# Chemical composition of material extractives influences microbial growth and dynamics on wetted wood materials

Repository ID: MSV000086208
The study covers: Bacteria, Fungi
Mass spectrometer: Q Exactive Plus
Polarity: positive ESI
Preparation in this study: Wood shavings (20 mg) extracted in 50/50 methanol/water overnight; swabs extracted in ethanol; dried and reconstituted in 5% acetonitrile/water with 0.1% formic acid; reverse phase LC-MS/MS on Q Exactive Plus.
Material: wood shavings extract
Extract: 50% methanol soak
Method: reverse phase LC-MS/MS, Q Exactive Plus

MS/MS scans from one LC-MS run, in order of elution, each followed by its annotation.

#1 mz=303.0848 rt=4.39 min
strong (>30%): 111.0440 [C6H7O2+] 133.0283 [C8H5O2+] 135.0438 [C8H7O2+] 139.0388 [C7H7O3+] 163.0388 [C9H7O3+] 165.0544 [C9H9O3+] 193.0493 [C10H9O4+]
medium (5-30%): 123.0439 [C7H7O2+] 153.0544 [C8H9O3+] 197.0596 [C13H9O2+]
Interpretation: Composition C16H15O6+; not identified further. Estimated probability 1.00.

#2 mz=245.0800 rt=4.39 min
strong (>30%): 119.0490 135.0438 [C8H7O2+] 199.0751 [C13H11O2+ (loss of CH2O2)] 245.0804 [C14H13O4+ precursor]
medium (5-30%): 91.0541 107.0490 [C7H7O+] 125.0231 133.0282 151.0388 227.0699 [C14H11O3+ (loss of H2O)]
Interpretation: [M+H]+ of C14H12O4. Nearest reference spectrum piceatannol, Oc1cc(O)cc(C=Cc2ccc(O)c(O)c2)c1; the fit is partial, so an isomer is as likely. Belongs to Phenylpropanoids and polyketides > Stilbenes.

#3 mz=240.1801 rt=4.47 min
strong (>30%): 59.0493 [C3H7O+] 103.0752 [C5H11O2+ from *CCOCCOC]
medium (5-30%): 105.0333 147.1011 [C7H15O3+ from *CCOCCOCCOC] 163.0750
weak (<5%): 139.0381 167.0697 183.1035 203.0338 235.9878
Interpretation: C10H22O5, seen as [M+NH4]+; assigned to Tetraglyme, COCCOCCOCCOCCOC. Likely class: Organooxygen compounds. Estimated probability 0.96.
Ranked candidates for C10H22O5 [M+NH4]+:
- Tetraglyme, COCCOCCOCCOCCOC 96%
- none of these 4%

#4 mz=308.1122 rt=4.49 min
strong (>30%): 123.0438 [C7H7O2+] 135.0438 [C8H7O2+] 139.0387 [C7H7O3+] 163.0386 [C9H7O3+] 245.0803 [C14H13O4+ (loss of CH5NO2)]
medium (5-30%): 107.0490 [C7H7O+] 111.0439 [C6H7O2+] 119.0491 [C8H7O+] 147.0435 [C9H7O2+] 255.0647 [C15H11O4+ (loss of 2 H2O + NH3)]
Interpretation: Likely formula C15H14O6 ([M+NH4]+, ion C15H18NO6+). Estimated probability 0.98.
Ranked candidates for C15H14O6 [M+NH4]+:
- O=C(O)C(Cc1ccc(O)c(O)c1)c1ccc(O)c(O)c1 (in silico) 12%
- 3,4,2',4',alpha-Pentahydroxydihydrochalcone, O=C(c1ccc(O)cc1O)C(O)Cc1ccc(O)c(O)c1 3%
- 2-(3,4-dihydroxyphenyl)-3,4-dihydro-2H-chromene-3,4,8-triol, Oc1ccc(C2Oc3c(O)cccc3C(O)C2O)cc1O 3%
- none of these 82%

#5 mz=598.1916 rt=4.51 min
strong (>30%): 135.0437 [C8H7O2+] 139.0386 [C7H7O3+] 163.0385 [C9H7O3+] 245.0802 [C14H13O4+] 255.0644 [C15H11O4+]
medium (5-30%): 111.0439 [C6H7O2+] 123.0437 [C7H7O2+] 135.9061 248.8432 273.0747 [C15H13O5+]
Interpretation: Likely formula C30H28O12 ([M+NH4]+, ion C30H32NO12+). Estimated probability 0.91.

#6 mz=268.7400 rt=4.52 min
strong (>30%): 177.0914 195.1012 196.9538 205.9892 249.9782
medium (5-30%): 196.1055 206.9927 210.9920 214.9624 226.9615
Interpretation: Unassigned.

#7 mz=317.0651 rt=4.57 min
strong (>30%): 123.0441 [C7H7O2+] 163.0391 [C9H7O3+] 179.0339 [C9H7O4+] 210.9905 253.0492 [C15H9O4+ (loss of CH2O2 + H2O)] 271.0608 [C15H11O5+ (loss of CH2O2)] 281.0438 [C16H9O5+ (loss of 2 H2O)] 299.0544 [C16H11O6+ (loss of H2O)]
medium (5-30%): 135.0441 [C8H7O2+] 139.0390 [C7H7O3+]
Interpretation: Composition C16H13O7+; not identified further. Estimated probability 0.99.

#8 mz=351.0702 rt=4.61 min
strong (>30%): 181.0129 [C8H5O5+] 199.0233 [C8H7O6+]
medium (5-30%): 123.0440 [C7H7O2+] 135.0440 [C8H7O2+] 137.0600 [C8H9O2+] 163.0399 307.7281
weak (<5%): 156.9340 167.0696 [C9H11O3+] 228.7610
Interpretation: Ion formula probably C16H15O9+. Estimated probability 0.53.

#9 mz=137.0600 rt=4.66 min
strong (>30%): 137.0596 [C8H9O2+ precursor]
medium (5-30%): 72.9372 73.0646 74.0681 81.0333 [C5H5O+ (loss of C3H4O)] 81.0697 [C6H9+ (loss of C2O2)] 109.0283 [C6H5O2+ (loss of C2H4)] 122.0361 [C7H6O2+•] 127.0389
weak (<5%): 94.0412 [C6H6O+•]
Interpretation: Composition C8H9O2+; not identified further. Estimated probability 0.92.
Ranked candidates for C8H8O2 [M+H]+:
- Benzyl formate, O=COCc1ccccc1 14%
- none of these 86%

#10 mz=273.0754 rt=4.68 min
strong (>30%): 123.0439 [C7H7O2+] 135.0438 [C8H7O2+] 139.0388 [C7H7O3+]
medium (5-30%): 107.0490 [C7H7O+] 111.0439 [C6H7O2+] 119.0490 [C8H7O+] 163.0387 [C9H7O3+] 199.0750 [C13H11O2+ (loss of C2H2O3)] 245.0804 [C14H13O4+ (loss of CO)] 255.0647 [C15H11O4+ (loss of H2O)]
Interpretation: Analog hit: Dihydrodaidzein | O=C1c2ccc(O)cc2OCC1c1ccc(O)cc1 | [M+H]+ | delta +15.9949 | +O. Formula C15H12O5, [M+H]+. Likely change: an extra oxygen (hydroxylated or oxidized form). Treat the relationship as a lead only.

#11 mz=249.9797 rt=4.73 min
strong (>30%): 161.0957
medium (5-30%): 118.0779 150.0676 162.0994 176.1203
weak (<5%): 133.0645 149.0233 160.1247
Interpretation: Unknown.

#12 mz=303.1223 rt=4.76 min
strong (>30%): 107.0490 [C7H7O+] 167.0701 [C9H11O3+]
medium (5-30%): 133.0285 [C8H5O2+] 137.0235 [C7H5O3+] 149.0600 [C9H9O2+] 151.0757 [C9H11O2+] 183.0802 [C13H11O+] 211.0749 [C14H11O2+ (loss of C3H8O3)] 243.1022 [C15H15O3+ (loss of C2H4O2)] 271.0960 [C16H15O4+ (loss of CH4O)]
Interpretation: Composition C17H19O5+; not identified further. Estimated probability 1.00.

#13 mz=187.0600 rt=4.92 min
strong (>30%): 155.0336 [C7H7O4+ (loss of CH4O)]
medium (5-30%): 116.9516 127.0388 [C6H7O3+ (loss of C2H4O2)] 141.0553 [C7H9O3+ (loss of CH2O2)] 146.0673 153.1718 156.9281 158.8511 160.8097
weak (<5%): 171.1889
Interpretation: Likely formula C8H10O5 ([M+H]+, ion C8H11O5+). Estimated probability 0.92.
Ranked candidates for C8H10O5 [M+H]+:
- methyl 2-(3-methoxy-5-oxo-2H-furan-2-yl)acetate, COC(=O)CC1OC(=O)C=C1OC 32%
- methyl 5-hydroxy-4,5-dimethyl-2-oxofuran-3-carboxylate, COC(=O)C1=C(C)C(C)(O)OC1=O 4%
- none of these 64%

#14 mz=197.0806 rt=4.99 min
strong (>30%): 109.0646 [C7H9O+ (loss of C3H4O3)] 137.0595 [C8H9O2+ (loss of C2H4O2)]
medium (5-30%): 81.0698 [C6H9+] 91.0541 [C7H7+] 133.0282 138.0630 151.0386 165.0544 [C9H9O3+ (loss of CH4O)] 197.0804 [C10H13O4+ precursor]
Interpretation: Level 3: related to the [M+H]+ ion of 2,6-Dimethoxy-4-methylphenol, COc1cc(C)cc(OC)c1O, with +CO (+27.9949 Da). Likely C10H12O4, observed as [M+H]+. The link is tentative.

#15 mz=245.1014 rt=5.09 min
strong (>30%): 139.0388 [C7H7O3+] 156.0415 [C7H8O4+•] 171.0648 [C8H11O4+ (loss of C3H6O2)]
medium (5-30%): 111.0441 [C6H7O2+] 135.0436 [C8H7O2+] 148.9911 160.1037 169.0493 [C8H9O4+ (loss of C3H8O2)] 173.0186 236.0462
Interpretation: Likely formula C11H16O6 ([M+H]+, ion C11H17O6+). Estimated probability 0.94.
Ranked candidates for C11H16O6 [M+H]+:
- 3-(4-hydroxy-3,5-dimethoxyphenoxy)propane-1,2-diol, COc1cc(OCC(O)CO)cc(OC)c1O 15%
- COc1cc(O)cc(OC)c1OCC(O)CO (in silico) 3%
- none of these 82%

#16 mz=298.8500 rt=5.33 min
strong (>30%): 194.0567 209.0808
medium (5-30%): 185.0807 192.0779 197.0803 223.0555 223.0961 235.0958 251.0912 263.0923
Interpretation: Unknown.

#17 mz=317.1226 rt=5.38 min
strong (>30%): 167.0701 [C9H11O3+] 194.0572 [C10H10O4+•] 197.0806 [C10H13O4+] 209.0806 [C11H13O4+]
medium (5-30%): 81.0334 [C5H5O+] 178.0623 [C10H10O3+•] 182.0572 [C9H10O4+•] 185.0807 [C9H13O4+] 235.0958 [C13H15O4+ (loss of CH6O4)] 263.0910 [C14H15O5+ (loss of 3 H2O)]
Interpretation: Likely formula C14H20O8 ([M+H]+, ion C14H21O8+). Estimated probability 0.97.

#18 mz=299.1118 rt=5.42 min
strong (>30%): 153.0546 [C8H9O3+] 185.0807 [C9H13O4+] 192.0784 [C11H12O3+•] 194.0570 [C10H10O4+•] 197.0816
medium (5-30%): 98.9753 202.0493 208.0726 [C11H12O4+•] 235.0968 [C13H15O4+ (loss of CH2O2 + H2O)] 251.0924
Interpretation: Composition C14H19O7+; not identified further. This ion alone may not settle the call. Estimated probability 0.92.

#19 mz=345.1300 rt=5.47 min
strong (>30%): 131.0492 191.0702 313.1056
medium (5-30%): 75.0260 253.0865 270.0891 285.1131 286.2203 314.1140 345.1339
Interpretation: Not annotated.

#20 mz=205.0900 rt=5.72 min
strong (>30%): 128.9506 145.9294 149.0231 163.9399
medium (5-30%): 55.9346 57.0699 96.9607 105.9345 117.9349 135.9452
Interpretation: No annotation.

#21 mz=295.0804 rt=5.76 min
strong (>30%): 155.0336 [C7H7O4+] 157.0494 [C7H9O4+]
medium (5-30%): 115.0389 [C5H7O3+] 127.0386 [C6H7O3+] 129.0180 [C5H5O4+] 189.0545 [C11H9O3+] 203.0706 [C12H11O3+ (loss of C2H4O4)] 207.0665 231.0647 [C13H11O4+ (loss of CH2O2 + H2O)] 277.0720
Interpretation: Ion formula probably C14H15O7+. Estimated probability 0.89.

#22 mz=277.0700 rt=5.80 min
strong (>30%): 157.0493 [C7H9O4+] 189.0542 [C11H9O3+ (loss of C3H4O3)] 231.0652 [C13H11O4+ (loss of CH2O2)] 235.0596 [C12H11O5+ (loss of C2H2O)]
medium (5-30%): 115.0388 [C5H7O3+] 129.0182 [C5H5O4+] 133.0491 179.0335 [C9H7O4+ (loss of C5H6O2)] 277.0704 [C14H13O6+ precursor]
weak (<5%): 259.0599 [C14H11O5+ (loss of H2O)]
Interpretation: Likely formula C14H12O6 ([M+H]+, ion C14H13O6+). Estimated probability 0.84.

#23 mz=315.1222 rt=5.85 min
strong (>30%): 91.0543 [C7H7+] 92.0575 161.0598 [C10H9O2+] 255.1016 [C16H15O3+ (loss of C2H4O2)] 283.0967 [C17H15O4+ (loss of CH4O)]
medium (5-30%): 149.0231 [C8H5O3+] 149.0594 [C9H9O2+] 223.0760 [C15H11O2+ (loss of C3H8O3)] 284.1022 315.1226 [C18H19O5+ precursor]
Interpretation: Likely formula C18H18O5 ([M+H]+, ion C18H19O5+). Estimated probability 0.74.

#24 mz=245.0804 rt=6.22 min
strong (>30%): 107.0490 [C7H7O+] 135.0439 [C8H7O2+]
medium (5-30%): 111.0438 [C6H7O2+] 136.0512 [C8H8O2+•] 137.0597 [C8H9O2+] 199.0746 [C13H11O2+ (loss of CH2O2)] 227.0706 [C14H11O3+ (loss of H2O)] 245.0797 [C14H13O4+ precursor]
weak (<5%): 123.0438 [C7H7O2+] 181.0643 [C13H9O+ (loss of CH2O2 + H2O)]
Interpretation: [M+H]+, C14H12O4, Oc1cc(O)cc(C=Cc2ccc(O)c(O)c2)c1, piceatannol [level 2]. Belongs to Stilbenes.

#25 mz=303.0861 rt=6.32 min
strong (>30%): 133.0281 [C8H5O2+] 135.0439 [C8H7O2+] 137.0596 [C8H9O2+] 139.0390 [C7H7O3+] 153.0544 [C8H9O3+] 197.0598 [C13H9O2+]
medium (5-30%): 111.0437 [C6H7O2+] 165.0546 [C9H9O3+] 193.0497 [C10H9O4+] 215.0705 [C13H11O3+ (loss of C3H4O3)]
Interpretation: Likely formula C16H14O6 ([M+H]+, ion C16H15O6+). Estimated probability 0.96.

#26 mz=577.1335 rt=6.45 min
strong (>30%): 123.0439 [C7H7O2+] 135.0437 [C8H7O2+] 139.0388 [C7H7O3+] 163.0387 [C9H7O3+] 271.0592 [C15H11O5+]
medium (5-30%): 179.0339 [C9H7O4+] 247.0598 [C13H11O5+] 263.0551 [C13H11O6+] 287.0541 [C15H11O6+] 397.0937
Interpretation: Composition C30H25O12+; not identified further. Estimated probability 0.99.

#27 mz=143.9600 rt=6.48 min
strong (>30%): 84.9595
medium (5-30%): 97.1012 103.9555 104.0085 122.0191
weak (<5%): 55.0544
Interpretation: No confident match or formula.

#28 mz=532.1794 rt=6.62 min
strong (>30%): 123.0437 [C7H7O2+] 167.0701 [C9H11O3+]
medium (5-30%): 139.0384 [C7H7O3+] 193.0856 [C11H13O3+] 295.0598 [C17H11O5+] 341.1010 [C19H17O6+]
weak (<5%): 91.8961 111.0439 [C6H7O2+] 316.0910 468.4430
Interpretation: Likely formula C26H26O11 ([M+NH4]+, ion C26H30NO11+). Estimated probability 0.96.

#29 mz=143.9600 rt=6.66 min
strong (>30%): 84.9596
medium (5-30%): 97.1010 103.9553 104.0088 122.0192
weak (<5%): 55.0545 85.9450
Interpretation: Unknown.

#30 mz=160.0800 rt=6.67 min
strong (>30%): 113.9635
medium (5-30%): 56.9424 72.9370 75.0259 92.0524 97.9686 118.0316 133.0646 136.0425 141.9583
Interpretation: No annotation.

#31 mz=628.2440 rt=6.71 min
strong (>30%): 97.0283 [C5H5O2+] 185.0806 [C9H13O4+] 209.0806 [C11H13O4+]
medium (5-30%): 69.0335 [C4H5O+] 115.0389 [C5H7O3+] 153.0545 [C8H9O3+] 194.0570 [C10H10O4+•] 197.0806 [C10H13O4+] 227.0910 [C11H15O5+] 251.0913 [C13H15O5+]
Interpretation: Composition C25H42NO17+; not identified further. Likely class: Organooxygen compounds. Estimated probability 1.00.

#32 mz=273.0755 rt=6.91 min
strong (>30%): 107.0490 [C7H7O+] 119.0490 [C8H7O+] 123.0438 [C7H7O2+] 147.0439 [C9H7O2+]
medium (5-30%): 133.0282 [C8H5O2+] 139.0387 [C7H7O3+] 151.0389 [C8H7O3+] 199.0750 [C13H11O2+ (loss of C2H2O3)] 245.0804 [C14H13O4+ (loss of CO)] 255.0646 [C15H11O4+ (loss of H2O)]
Interpretation: Likely formula C15H12O5 ([M+H]+, ion C15H13O5+). Likely class: Isoflavonoids. Estimated probability 0.98.

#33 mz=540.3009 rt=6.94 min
strong (>30%): 175.1478 [C13H19+]
medium (5-30%): 97.0282 [C5H5O2+] 119.0853 [C9H11+] 133.1008 [C10H13+] 137.0962 [C9H13O+] 193.1589 [C13H21O+]
weak (<5%): 69.0333 [C4H5O+] 87.0440 [C4H7O2+] 115.0388 176.1514
Interpretation: Likely formula C24H42O12 ([M+NH4]+, ion C24H46NO12+). Estimated probability 0.94.

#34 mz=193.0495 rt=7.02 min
strong (>30%): 107.9598 137.0235 [C7H5O3+ (loss of C3H4O)] 165.0545 [C9H9O3+ (loss of CO)] 193.0495 [C10H9O4+ precursor]
medium (5-30%): 59.0493 105.0698 [C8H9+ (loss of C2O4)] 133.9284 135.0439 [C8H7O2+ (loss of C2H2O2)] 147.0440 [C9H7O2+ (loss of CH2O2)] 151.9497
Interpretation: Composition C10H9O4+; not identified further. Estimated probability 0.94.
Ranked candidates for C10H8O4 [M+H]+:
- 3-oxo-1,5-benzodioxepine-7-carbaldehyde, O=Cc1ccc2c(c1)OCC(=O)CO2 5%
- 2,3-dihydrofuro[2,3-g][1,4]benzodioxin-8-one, O=C1COc2cc3c(cc21)OCCO3 4%
- 6-methylfuro[2,3-f][1,3]benzodioxol-7-one, CC1Oc2cc3c(cc2C1=O)OCO3 3%
- none of these 88%

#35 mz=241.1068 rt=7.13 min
strong (>30%): 139.0388 [C7H7O3+] 151.0388 [C8H7O3+ (loss of C4H10O2)] 151.0754 [C9H11O2+ (loss of C3H6O3)] 195.0648 [C10H11O4+ (loss of C2H6O)] 197.0444 [C9H9O5+ (loss of C3H8)] 223.0962 [C12H15O4+ (loss of H2O)]
medium (5-30%): 123.0439 [C7H7O2+] 125.0596 [C7H9O2+] 171.0654 [C8H11O4+ (loss of C4H6O)] 213.0755 [C10H13O5+ (loss of C2H4)]
Interpretation: Likely formula C12H16O5 ([M+H]+, ion C12H17O5+). Estimated probability 0.93.

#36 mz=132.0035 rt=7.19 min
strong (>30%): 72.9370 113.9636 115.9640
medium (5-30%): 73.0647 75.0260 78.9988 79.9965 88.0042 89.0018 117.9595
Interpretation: No confident match or formula.

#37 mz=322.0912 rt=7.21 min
strong (>30%): 231.0646 [C13H11O4+ (loss of C2H5NO3)] 259.0599 [C14H11O5+ (loss of CH5NO2)]
medium (5-30%): 123.0440 [C7H7O2+] 260.0629 287.0547 [C15H11O6+ (loss of H2O + NH3)]
weak (<5%): 153.0179 232.0699
Interpretation: Likely formula C15H12O7 ([M+NH4]+, ion C15H16NO7+). Estimated probability 0.99.
Ranked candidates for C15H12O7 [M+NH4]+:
- alphitonin, O=C1c2c(O)cc(O)cc2OC1(O)Cc1ccc(O)c(O)c1 10%
- none of these 90%

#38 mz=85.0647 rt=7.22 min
strong (>30%): 67.0542 [C5H7+ (loss of H2O)] 85.0646 [C5H9O+ precursor]
medium (5-30%): 65.0387
weak (<5%): 56.9647 68.0575
Interpretation: Composition C5H9O+; not identified further. Estimated probability 1.00.
